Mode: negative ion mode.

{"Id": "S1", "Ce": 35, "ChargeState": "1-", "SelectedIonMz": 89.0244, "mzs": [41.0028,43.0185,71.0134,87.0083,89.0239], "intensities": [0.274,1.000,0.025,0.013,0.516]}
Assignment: The ion is C3H5O3-. RT 8.5 min.
Annotated peaks: m/z 41.0028 C2HO- loss of CH4O2; m/z 43.0185 C2H3O- loss of CH2O2; m/z 89.0239 precursor

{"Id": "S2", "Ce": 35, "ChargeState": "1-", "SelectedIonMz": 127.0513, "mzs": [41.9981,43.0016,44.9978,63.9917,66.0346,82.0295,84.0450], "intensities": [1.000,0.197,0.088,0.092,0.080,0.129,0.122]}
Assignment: The ion is C5H7N2O2-. RT 8.5 min.
Annotated peaks: m/z 41.9981 CNO- loss of C4H7NO; m/z 44.9978 CHO2- loss of C4H6N2; m/z 66.0346 C4H4N- loss of CH3NO2; m/z 82.0295 C4H4NO- loss of CH3NO; m/z 84.0450 C4H6NO- loss of HNCO

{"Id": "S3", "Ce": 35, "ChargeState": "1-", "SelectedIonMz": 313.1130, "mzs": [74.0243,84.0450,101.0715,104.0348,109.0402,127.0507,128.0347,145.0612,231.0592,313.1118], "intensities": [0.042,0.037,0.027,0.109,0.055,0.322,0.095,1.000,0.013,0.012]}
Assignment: The ion is C10H18N4NaO6-. This ion alone may not settle the call. RT 8.5 min.
Annotated peaks: m/z 74.0243 C2H4NO2-; m/z 104.0348 C3H6NO3-; m/z 109.0402 C5H5N2O-; m/z 127.0507 C5H7N2O2-; m/z 128.0347 C5H6NO3-; m/z 145.0612 C5H9N2O3-; m/z 313.1118 precursor

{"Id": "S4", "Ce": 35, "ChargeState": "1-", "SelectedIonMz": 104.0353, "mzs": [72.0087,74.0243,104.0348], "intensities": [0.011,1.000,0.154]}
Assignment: SERINE, NC(CO)C(=O)O; C3H7NO3, [M-H]-. No standard was run. RT 8.6 min.
Annotated peaks: m/z 74.0243 C2H4NO2- glycinate; m/z 104.0348 precursor
Chance of each structure for C3H7NO3 [M-H]-: SERINE, NC(CO)C(=O)O: 0.91; not listed: 0.09

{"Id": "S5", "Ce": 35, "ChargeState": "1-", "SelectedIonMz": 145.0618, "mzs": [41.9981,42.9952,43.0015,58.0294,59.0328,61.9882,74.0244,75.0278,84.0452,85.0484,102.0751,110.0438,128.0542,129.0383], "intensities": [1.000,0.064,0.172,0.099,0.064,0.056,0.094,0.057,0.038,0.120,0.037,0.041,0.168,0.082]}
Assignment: Likely formula C5H10N2O3 ([M-H]-, ion C5H9N2O3-). RT 8.6 min.
Annotated peaks: m/z 41.9981 CNO-; m/z 58.0294 C2H4NO- loss of C3H5NO2; m/z 74.0244 C2H4NO2- loss of C3H5NO
Chance of each structure for C5H10N2O3 [M-H]-: Glutamine, NC(=O)CCC(N)C(=O)O: 0.29; CC(=O)NCC(N)C(=O)O: 0.04; not listed: 0.67

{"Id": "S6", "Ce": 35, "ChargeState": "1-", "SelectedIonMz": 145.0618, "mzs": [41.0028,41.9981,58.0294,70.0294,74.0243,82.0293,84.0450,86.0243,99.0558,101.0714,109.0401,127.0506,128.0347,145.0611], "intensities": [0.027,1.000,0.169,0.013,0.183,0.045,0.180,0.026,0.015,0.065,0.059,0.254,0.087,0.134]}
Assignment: Glutamine, C5H10N2O3, [M-H]-, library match (level 2). SMILES N=C(O)CCC(N)C(=O)O May be an in-source fragment of S3. RT 8.6 min.
Annotated peaks: m/z 41.9981 CNO-; m/z 58.0294 C2H4NO- loss of C3H5NO2; m/z 70.0294 C3H4NO- loss of C2H5NO2; m/z 74.0243 C2H4NO2- glycinate; m/z 82.0293 C4H4NO- loss of CH5NO2; m/z 84.0450 C4H6NO- loss of CH3NO2; m/z 86.0243 C3H4NO2- loss of C2H5NO; m/z 99.0558 C4H7N2O- loss of CH2O2; m/z 101.0714 C4H9N2O- loss of CO2; m/z 109.0401 C5H5N2O- loss of 2 H2O; m/z 127.0506 C5H7N2O2- loss of H2O; m/z 128.0347 C5H6NO3- loss of NH3; m/z 145.0611 precursor

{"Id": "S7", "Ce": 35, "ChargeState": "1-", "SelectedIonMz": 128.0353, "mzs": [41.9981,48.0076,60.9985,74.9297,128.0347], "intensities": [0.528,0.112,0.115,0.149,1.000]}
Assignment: The ion is C5H6NO3-. RT 8.5 min.
Annotated peaks: m/z 41.9981 CNO- loss of C4H6O2; m/z 128.0347 precursor

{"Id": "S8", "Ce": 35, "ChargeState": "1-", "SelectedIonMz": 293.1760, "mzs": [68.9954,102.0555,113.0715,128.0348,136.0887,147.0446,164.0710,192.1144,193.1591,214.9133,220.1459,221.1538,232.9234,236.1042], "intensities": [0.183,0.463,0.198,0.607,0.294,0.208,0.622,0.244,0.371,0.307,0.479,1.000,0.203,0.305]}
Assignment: Likely formula C17H26O4 ([M-H]-, ion C17H25O4-). RT 8.5 min.
Annotated peaks: m/z 136.0887 C9H12O-•; m/z 147.0446 C9H7O2-; m/z 192.1144 C12H16O2-•; m/z 193.1591 C13H21O-; m/z 220.1459 C14H20O2-•; m/z 221.1538 C14H21O2- loss of C3H4O2; m/z 236.1042 C13H16O4-•

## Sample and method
Organism or sample type: Homo sapiens
Instrument: Thermo Orbitrap Fusion Lumos Tribrid
Sample metadata: method: HILIC negative; material: bone marrow serum; clinical group: leukemia, long-term responder to CD19 CAR T therapy; treatment: CD19 CAR T cell therapy; time: day 28 after CAR T infusion; sample source: Bone marrow serum
Title: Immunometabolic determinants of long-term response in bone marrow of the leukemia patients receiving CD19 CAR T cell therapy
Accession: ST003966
